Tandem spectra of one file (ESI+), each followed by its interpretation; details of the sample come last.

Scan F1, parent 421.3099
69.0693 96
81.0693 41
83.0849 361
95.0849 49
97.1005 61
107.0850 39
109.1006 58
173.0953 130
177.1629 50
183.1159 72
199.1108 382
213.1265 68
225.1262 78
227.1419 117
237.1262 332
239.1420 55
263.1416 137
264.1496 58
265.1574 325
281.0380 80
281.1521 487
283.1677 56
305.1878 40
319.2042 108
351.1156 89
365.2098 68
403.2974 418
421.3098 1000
The ion is C29H41O2+. (p = 0.94). RT = 646 s.
Peaks: m/z 69.0693 C5H9+; m/z 81.0693 C6H9+; m/z 83.0849 C6H11+; m/z 95.0849 C7H11+; m/z 97.1005 C7H13+; m/z 107.0850 C8H11+; m/z 109.1006 C8H13+; m/z 173.0953 C12H13O+; m/z 177.1629 C13H21+; m/z 183.1159 C14H15+; m/z 199.1108 C14H15O+; m/z 213.1265 C15H17O+; m/z 225.1262 C16H17O+ (loss of C13H24O); m/z 227.1419 C16H19O+ (loss of C13H22O); m/z 237.1262 C17H17O+ (loss of C12H24O); m/z 239.1420 C17H19O+ (loss of C12H22O); m/z 263.1416 C19H19O+ (loss of C10H22O); m/z 264.1496 C19H20O+•; m/z 265.1574 C19H21O+ (loss of C10H20O); m/z 281.1521 C19H21O2+ (loss of C10H20); m/z 283.1677 C19H23O2+ (loss of C10H18); m/z 305.1878 C22H25O+ (loss of C7H16O); m/z 319.2042 C23H27O+ (loss of C6H14O); m/z 403.2974 C29H39O+ (loss of H2O); m/z 421.3098 C29H41O2+ (precursor)

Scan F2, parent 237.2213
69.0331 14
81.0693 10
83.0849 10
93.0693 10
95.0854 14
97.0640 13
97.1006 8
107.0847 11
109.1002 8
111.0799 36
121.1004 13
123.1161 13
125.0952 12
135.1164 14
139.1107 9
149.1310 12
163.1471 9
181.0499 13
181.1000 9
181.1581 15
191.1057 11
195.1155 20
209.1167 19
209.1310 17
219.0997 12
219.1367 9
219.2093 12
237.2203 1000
Ion C16H29O+, likely [M+H]+ of C16H28O; structure open. (p = 0.93). RT = 632 s.
Peaks: m/z 69.0331 C4H5O+ (loss of C12H24); m/z 81.0693 C6H9+ (loss of C10H20O); m/z 83.0849 C6H11+ (loss of C10H18O); m/z 93.0693 C7H9+ (loss of C9H20O); m/z 95.0854 C7H11+ (loss of C9H18O); m/z 97.0640 C6H9O+ (loss of C10H20); m/z 97.1006 C7H13+ (loss of C9H16O); m/z 107.0847 C8H11+ (loss of C8H18O); m/z 109.1002 C8H13+ (loss of C8H16O); m/z 111.0799 C7H11O+ (loss of C9H18); m/z 121.1004 C9H13+ (loss of C7H16O); m/z 123.1161 C9H15+ (loss of C7H14O); m/z 125.0952 C8H13O+ (loss of C8H16); m/z 135.1164 C10H15+ (loss of C6H14O); m/z 139.1107 C9H15O+ (loss of C7H14); m/z 149.1310 C11H17+ (loss of C5H12O); m/z 163.1471 C12H19+ (loss of C4H10O); m/z 181.1581 C12H21O+ (loss of C4H8); m/z 219.2093 C16H27+ (loss of H2O); m/z 237.2203 C16H29O+ (precursor)

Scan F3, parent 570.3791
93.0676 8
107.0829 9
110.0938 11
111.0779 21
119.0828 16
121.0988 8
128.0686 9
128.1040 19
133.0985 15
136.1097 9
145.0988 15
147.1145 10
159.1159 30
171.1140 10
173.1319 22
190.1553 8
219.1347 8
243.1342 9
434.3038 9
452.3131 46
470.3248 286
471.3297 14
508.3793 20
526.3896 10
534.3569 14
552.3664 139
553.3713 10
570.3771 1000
The ion is C34H52NO6+. (p = 0.93). RT = 383 s.
Peaks: m/z 159.1159 C12H15+; m/z 173.1319 C13H17+; m/z 452.3131 C29H42NO3+ (loss of C5H10O3); m/z 470.3248 C29H44NO4+ (loss of C5H8O2); m/z 534.3569 C34H48NO4+ (loss of 2 H2O); m/z 552.3664 C34H50NO5+ (loss of H2O); m/z 570.3771 C34H52NO6+ (precursor)

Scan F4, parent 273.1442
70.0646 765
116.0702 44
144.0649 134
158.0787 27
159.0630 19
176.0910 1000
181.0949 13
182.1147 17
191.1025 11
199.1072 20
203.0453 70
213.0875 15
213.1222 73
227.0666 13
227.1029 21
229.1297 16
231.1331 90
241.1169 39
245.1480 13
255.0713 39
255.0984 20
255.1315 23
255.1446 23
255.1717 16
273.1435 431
Ion C12H21N2O5+, likely [M+H]+ of C12H20N2O5; structure open. Likely class: Carboxylic acids and derivatives. (p = 0.99). RT = 119 s.
Ranked candidates for C12H20N2O5 [M+H]+: 0.19 COC(=O)CCC(NC(=O)C1CCCN1)C(=O)OC (in silico); 0.04 2-[[(2S)-pyrrolidine-2-carbonyl]amino]heptanedioic acid, O=C(O)CCCCC(NC(=O)C1CCCN1)C(=O)O; 0.77 none of these
Peaks: m/z 70.0646 C4H8N+; m/z 116.0702 C5H10NO2+ (loss of C7H11NO3); m/z 144.0649 C6H10NO3+ (loss of C6H11NO2); m/z 176.0910 C7H14NO4+ (loss of C5H7NO); m/z 213.1222 C10H17N2O3+ (loss of C2H4O2); m/z 231.1331 C10H19N2O4+ (loss of C2H2O); m/z 273.1435 C12H21N2O5+ (precursor)

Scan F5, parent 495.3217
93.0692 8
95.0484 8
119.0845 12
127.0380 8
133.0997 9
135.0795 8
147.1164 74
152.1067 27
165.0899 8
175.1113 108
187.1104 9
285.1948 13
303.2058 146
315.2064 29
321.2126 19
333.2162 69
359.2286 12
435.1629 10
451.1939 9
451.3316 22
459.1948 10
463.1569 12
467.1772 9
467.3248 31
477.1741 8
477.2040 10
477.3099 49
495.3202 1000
The ion is C30H43N2O4+. (p = 0.97). RT = 394 s.
Peaks: m/z 93.0692 C7H9+; m/z 95.0484 C6H7O+; m/z 119.0845 C9H11+; m/z 127.0380 C6H7O3+; m/z 133.0997 C10H13+; m/z 135.0795 C9H11O+; m/z 147.1164 C11H15+; m/z 152.1067 C9H14NO+; m/z 165.0899 C10H13O2+; m/z 175.1113 C12H15O+; m/z 187.1104 C13H15O+; m/z 285.1948 C18H25N2O+; m/z 303.2058 C18H27N2O2+ (loss of C12H16O2); m/z 333.2162 C19H29N2O3+ (loss of C11H14O); m/z 467.3248 C29H43N2O3+ (loss of CO); m/z 477.3099 C30H41N2O3+ (loss of H2O); m/z 495.3202 C30H43N2O4+ (precursor)

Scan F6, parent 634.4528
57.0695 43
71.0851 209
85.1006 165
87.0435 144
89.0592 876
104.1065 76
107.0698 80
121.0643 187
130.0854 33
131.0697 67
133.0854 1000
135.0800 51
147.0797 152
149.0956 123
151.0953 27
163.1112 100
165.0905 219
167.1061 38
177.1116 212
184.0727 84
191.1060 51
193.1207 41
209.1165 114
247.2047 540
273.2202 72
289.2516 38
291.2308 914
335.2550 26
The ion is C33H64NO10+. (p = 1.00). RT = 593 s.
Peaks: m/z 57.0695 C4H9+; m/z 71.0851 C5H11+; m/z 85.1006 C6H13+; m/z 87.0435 C4H7O2+; m/z 89.0592 C4H9O2+; m/z 107.0698 C4H11O3+; m/z 121.0643 C8H9O+; m/z 131.0697 C6H11O3+; m/z 133.0854 C6H13O3+; m/z 135.0800 C9H11O+; m/z 147.0797 C10H11O+; m/z 149.0956 C10H13O+; m/z 163.1112 C11H15O+; m/z 165.0905 C10H13O2+; m/z 177.1116 C8H17O4+; m/z 191.1060 C12H15O2+; m/z 193.1207 C12H17O2+; m/z 209.1165 C12H17O3+; m/z 247.2047 C17H27O+; m/z 273.2202 C19H29O+; m/z 291.2308 C19H31O2+

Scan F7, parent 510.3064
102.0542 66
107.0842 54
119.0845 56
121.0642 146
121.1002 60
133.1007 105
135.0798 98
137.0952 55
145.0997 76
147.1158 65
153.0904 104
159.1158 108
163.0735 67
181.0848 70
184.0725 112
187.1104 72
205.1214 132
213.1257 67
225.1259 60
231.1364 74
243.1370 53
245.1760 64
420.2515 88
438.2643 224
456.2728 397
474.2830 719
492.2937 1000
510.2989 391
The ion is C27H44NO8+. (p = 1.00). RT = 463 s.
Peaks: m/z 102.0542 C4H8NO2+; m/z 107.0842 C8H11+; m/z 119.0845 C9H11+; m/z 121.0642 C8H9O+; m/z 121.1002 C9H13+; m/z 133.1007 C10H13+; m/z 135.0798 C9H11O+; m/z 137.0952 C9H13O+; m/z 145.0997 C11H13+; m/z 147.1158 C11H15+; m/z 153.0904 C9H13O2+; m/z 159.1158 C12H15+; m/z 181.0848 C10H13O3+; m/z 184.0725 C9H12O4+•; m/z 187.1104 C13H15O+; m/z 205.1214 C13H17O2+; m/z 213.1257 C15H17O+; m/z 225.1259 C16H17O+; m/z 231.1364 C15H19O2+; m/z 243.1370 C16H19O2+; m/z 420.2515 C27H34NO3+ (loss of H10O5); m/z 456.2728 C27H38NO5+ (loss of 3 H2O); m/z 474.2830 C27H40NO6+ (loss of 2 H2O); m/z 492.2937 C27H42NO7+ (loss of H2O); m/z 510.2989 C27H44NO8+ (precursor)

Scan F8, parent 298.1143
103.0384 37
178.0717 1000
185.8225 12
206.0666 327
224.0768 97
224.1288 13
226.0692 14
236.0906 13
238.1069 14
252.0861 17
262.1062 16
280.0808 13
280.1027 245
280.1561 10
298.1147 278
The ion is C11H16N5O5+. (p = 1.00). RT = 73 s.
Peaks: m/z 178.0717 C7H8N5O+ (loss of C4H8O4); m/z 206.0666 C8H8N5O2+ (loss of C3H8O3); m/z 224.0768 C8H10N5O3+ (loss of C3H6O2); m/z 280.1027 C11H14N5O4+ (loss of H2O); m/z 298.1147 C11H16N5O5+ (precursor)

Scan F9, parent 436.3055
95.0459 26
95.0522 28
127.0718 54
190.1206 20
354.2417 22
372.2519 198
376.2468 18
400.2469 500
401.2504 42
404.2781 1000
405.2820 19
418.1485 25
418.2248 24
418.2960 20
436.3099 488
Ion C25H42NO5+, likely [M+H]+ of C25H41NO5; structure open. (p = 0.96). RT = 315 s.
Ranked candidates for C25H41NO5 [M+H]+: 0.21 CCN1CC2(COC)CCC(OC)C34C5CC6C(OC)CC(O)(C(CC23)C14)C5C6OC; 0.06 CCN1CC2(COC)CCC(OC)C34C5CC6C(OC)CC(OC)(C(CC23)C14)C5C6O; 0.73 none of these
Peaks: m/z 372.2519 C23H34NO3+ (loss of C2H8O2); m/z 404.2781 C24H38NO4+ (loss of CH4O)

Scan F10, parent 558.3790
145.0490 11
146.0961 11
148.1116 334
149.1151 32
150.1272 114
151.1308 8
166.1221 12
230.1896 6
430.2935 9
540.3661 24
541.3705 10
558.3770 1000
Tentative composition C33H52NO6+. Another ion of the same compound would help confirm this. (p = 0.52). RT = 383 s.
Peaks: m/z 148.1116 C10H14N+; m/z 150.1272 C10H16N+; m/z 540.3661 C33H50NO5+ (loss of H2O); m/z 558.3770 C33H52NO6+ (precursor)

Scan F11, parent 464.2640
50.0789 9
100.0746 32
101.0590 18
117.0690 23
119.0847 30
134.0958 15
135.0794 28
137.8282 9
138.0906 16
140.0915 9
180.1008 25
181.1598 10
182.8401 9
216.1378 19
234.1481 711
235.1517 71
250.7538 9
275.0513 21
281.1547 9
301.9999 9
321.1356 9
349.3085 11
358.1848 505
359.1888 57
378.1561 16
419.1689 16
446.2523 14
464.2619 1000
Tentative composition C25H38NO7+. (p = 0.54). RT = 279 s.
Peaks: m/z 100.0746 C5H10NO+; m/z 119.0847 C9H11+; m/z 135.0794 C9H11O+; m/z 234.1481 C14H20NO2+; m/z 358.1848 C17H28NO7+ (loss of C8H10); m/z 464.2619 C25H38NO7+ (precursor)

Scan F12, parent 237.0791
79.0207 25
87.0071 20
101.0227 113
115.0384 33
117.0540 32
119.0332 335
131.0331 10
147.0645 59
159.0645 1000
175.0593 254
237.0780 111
Level 4: C9H16O5S | [M+H]+. RT = 41 s.
Peaks: m/z 101.0227 C4H5O3+ (loss of C5H12O2S); m/z 119.0332 C4H7O4+ (loss of C5H10OS); m/z 147.0645 C6H11O4+ (loss of C3H6OS); m/z 159.0645 C7H11O4+ (loss of C2H6OS); m/z 175.0593 C7H11O5+ (loss of C2H6S); m/z 237.0780 C9H17O5S+ (precursor)

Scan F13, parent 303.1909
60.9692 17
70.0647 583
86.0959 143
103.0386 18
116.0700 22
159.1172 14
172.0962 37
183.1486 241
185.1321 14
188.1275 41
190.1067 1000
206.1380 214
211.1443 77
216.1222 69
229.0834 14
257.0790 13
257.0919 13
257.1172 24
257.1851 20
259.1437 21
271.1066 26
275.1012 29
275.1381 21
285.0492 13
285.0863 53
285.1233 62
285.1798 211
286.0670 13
Ion C14H27N2O5+, likely [M+H]+ of C14H26N2O5; structure open. Likely class: Carboxylic acids and derivatives. (p = 0.99). RT = 130 s.
Peaks: m/z 70.0647 C4H8N+; m/z 86.0959 C5H12N+; m/z 183.1486 C10H19N2O+ (loss of C4H8O4); m/z 188.1275 C9H18NO3+ (loss of C5H9NO2); m/z 190.1067 C8H16NO4+ (loss of C6H11NO); m/z 206.1380 C9H20NO4+ (loss of C5H7NO); m/z 216.1222 C10H18NO4+ (loss of C4H9NO); m/z 285.1798 C14H25N2O4+ (loss of H2O)

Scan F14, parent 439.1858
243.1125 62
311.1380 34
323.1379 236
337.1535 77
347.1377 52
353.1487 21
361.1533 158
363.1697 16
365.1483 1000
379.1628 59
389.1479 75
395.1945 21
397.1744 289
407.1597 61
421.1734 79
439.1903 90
Ion C24H27N2O6+, likely [M+H]+ of C24H26N2O6; structure open. (p = 0.88). RT = 443 s.
Peaks: m/z 243.1125 C14H15N2O2+ (loss of C10H12O4); m/z 323.1379 C19H19N2O3+ (loss of C5H8O3); m/z 337.1535 C20H21N2O3+ (loss of C4H6O3); m/z 347.1377 C21H19N2O3+ (loss of C3H8O3); m/z 361.1533 C22H21N2O3+ (loss of C2H6O3); m/z 365.1483 C21H21N2O4+ (loss of C3H6O2); m/z 379.1628 C22H23N2O4+ (loss of C2H4O2); m/z 389.1479 C23H21N2O4+ (loss of CH6O2); m/z 397.1744 C22H25N2O5+ (loss of C2H2O); m/z 421.1734 C24H25N2O5+ (loss of H2O)

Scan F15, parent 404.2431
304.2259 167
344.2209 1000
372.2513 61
The ion is C23H34NO5+. (p = 0.99). RT = 308 s.
Peaks: m/z 304.2259 C19H30NO2+ (loss of C4H4O3); m/z 344.2209 C21H30NO3+ (loss of C2H4O2)

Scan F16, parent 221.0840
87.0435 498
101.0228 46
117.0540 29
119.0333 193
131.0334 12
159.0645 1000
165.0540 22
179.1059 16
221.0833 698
Tentative composition C9H17O4S+. (p = 0.67). RT = 55 s.
Peaks: m/z 87.0435 C4H7O2+ (loss of C5H10O2S); m/z 101.0228 C4H5O3+ (loss of C5H12OS); m/z 119.0333 C4H7O4+ (loss of C5H10S); m/z 159.0645 C7H11O4+ (loss of C2H6S); m/z 221.0833 C9H17O4S+ (precursor)

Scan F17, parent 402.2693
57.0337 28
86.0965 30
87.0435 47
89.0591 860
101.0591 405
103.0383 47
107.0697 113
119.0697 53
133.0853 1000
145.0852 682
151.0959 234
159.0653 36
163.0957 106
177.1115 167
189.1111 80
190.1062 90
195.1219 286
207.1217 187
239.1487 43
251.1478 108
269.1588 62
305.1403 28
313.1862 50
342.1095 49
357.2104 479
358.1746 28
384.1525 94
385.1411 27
Ion C17H40NO9+, likely [M+NH4]+ of C17H36O9; structure open. (p = 0.90). RT = 163 s.
Peaks: m/z 87.0435 C4H7O2+; m/z 89.0591 C4H9O2+; m/z 101.0591 C5H9O2+; m/z 103.0383 C4H7O3+; m/z 107.0697 C4H11O3+; m/z 119.0697 C5H11O3+; m/z 133.0853 C6H13O3+; m/z 145.0852 C7H13O3+; m/z 151.0959 C6H15O4+; m/z 163.0957 C7H15O4+; m/z 177.1115 C8H17O4+; m/z 189.1111 C9H17O4+; m/z 190.1062 C8H16NO4+; m/z 195.1219 C8H19O5+; m/z 207.1217 C9H19O5+ (loss of C8H21NO4); m/z 239.1487 C10H23O6+ (loss of C7H17NO3); m/z 269.1588 C11H25O7+ (loss of C6H15NO2); m/z 357.2104 C15H33O9+ (loss of C2H7N)

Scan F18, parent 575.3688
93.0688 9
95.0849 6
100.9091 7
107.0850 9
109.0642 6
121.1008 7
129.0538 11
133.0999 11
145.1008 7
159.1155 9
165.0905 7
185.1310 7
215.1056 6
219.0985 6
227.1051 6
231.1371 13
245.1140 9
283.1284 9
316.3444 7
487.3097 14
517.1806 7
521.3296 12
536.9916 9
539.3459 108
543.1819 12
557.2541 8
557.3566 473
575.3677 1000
Tentative composition C32H51N2O7+. (p = 0.81). RT = 420 s.
Peaks: m/z 539.3459 C32H47N2O5+ (loss of 2 H2O); m/z 557.3566 C32H49N2O6+ (loss of H2O); m/z 575.3677 C32H51N2O7+ (precursor)

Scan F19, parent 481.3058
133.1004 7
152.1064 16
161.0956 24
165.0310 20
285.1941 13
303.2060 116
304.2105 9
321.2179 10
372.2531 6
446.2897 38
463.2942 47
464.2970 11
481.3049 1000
Tentative composition C29H41N2O4+. (p = 0.80). RT = 367 s.
Ranked candidates for C29H40N2O4 [M+H]+: 0.13 CCC1C(C)CC2C1C=CC1C3CC=CC(=O)NCCCC4NC(=O)C(=C4O)C(=O)CCC3CC12 (in silico); 0.87 none of these
Peaks: m/z 133.1004 C10H13+; m/z 152.1064 C9H14NO+; m/z 161.0956 C11H13O+; m/z 285.1941 C18H25N2O+ (loss of C11H16O3); m/z 303.2060 C18H27N2O2+ (loss of C11H14O2); m/z 446.2897 C29H38N2O2+•; m/z 463.2942 C29H39N2O3+ (loss of H2O); m/z 481.3049 C29H41N2O4+ (precursor)

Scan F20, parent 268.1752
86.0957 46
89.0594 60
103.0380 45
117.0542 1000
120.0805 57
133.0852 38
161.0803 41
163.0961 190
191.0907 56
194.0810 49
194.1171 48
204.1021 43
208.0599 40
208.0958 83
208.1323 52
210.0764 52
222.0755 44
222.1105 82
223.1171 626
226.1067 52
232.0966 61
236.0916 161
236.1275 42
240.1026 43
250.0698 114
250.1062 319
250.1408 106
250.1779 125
Ion C11H26NO6+, likely [M+NH4]+ of C11H22O6; structure open. (p = 0.94). RT = 153 s.
Ranked candidates for C11H22O6 [M+NH4]+: 0.11 methyl 2-[2-[2-(2-ethoxyethoxy)ethoxy]ethoxy]acetate, CCOCCOCCOCCOCC(=O)OC; 0.89 none of these
Peaks: m/z 89.0594 C4H9O2+ (loss of C7H17NO4); m/z 103.0380 C4H7O3+ (loss of C7H19NO3); m/z 117.0542 C5H9O3+ (loss of C6H17NO3); m/z 163.0961 C7H15O4+ (loss of C4H11NO2); m/z 191.0907 C8H15O5+ (loss of C3H11NO); m/z 223.1171 C9H19O6+ (loss of C2H7N)

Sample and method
Source given for the study: environmental samples
MS platform: LTQ Orbitrap Elite
Sample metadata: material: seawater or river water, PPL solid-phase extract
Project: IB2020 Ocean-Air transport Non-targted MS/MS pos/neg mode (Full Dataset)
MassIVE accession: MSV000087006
